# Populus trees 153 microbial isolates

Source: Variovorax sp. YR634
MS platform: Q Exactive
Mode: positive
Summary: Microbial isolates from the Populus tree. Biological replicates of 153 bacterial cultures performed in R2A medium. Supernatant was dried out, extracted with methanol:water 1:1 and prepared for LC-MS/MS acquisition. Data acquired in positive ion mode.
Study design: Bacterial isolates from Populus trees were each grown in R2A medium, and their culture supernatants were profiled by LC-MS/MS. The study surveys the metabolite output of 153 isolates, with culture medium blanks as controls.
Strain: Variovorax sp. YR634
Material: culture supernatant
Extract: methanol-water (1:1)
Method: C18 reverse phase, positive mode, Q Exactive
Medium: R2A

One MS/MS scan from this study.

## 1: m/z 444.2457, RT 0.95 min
strong (>30%): 129.1024 [C6H13N2O+] 270.1450 [C12H20N3O4+ (C7H14N2O3 lost)] 345.1773 [C14H25N4O6+ (C5H9NO lost)] 444.2448 [precursor]
medium (5-30%): 147.1129 [C6H15N2O2+] 157.0972 [C7H13N2O2+] 171.0767 [C7H11N2O3+] 175.1077 [C7H15N2O3+] 185.1286 [C9H17N2O2+] 213.1237 [C10H17N2O3+] 215.1393 [C10H19N2O3+] 242.1501 [C11H20N3O3+] 327.2036 [C15H27N4O4+ (C4H7NO3 lost)] 341.2187 [C16H29N4O4+ (C3H5NO3 lost)] 346.1812 369.2135 [C17H29N4O5+ (C2H5NO2 lost)] 387.6964
weak (<5%): 342.2219
Assignment: C19H34N5O7+; most likely C19H33N5O7 as [M+H]+. No structure assigned. Estimated probability 0.90.
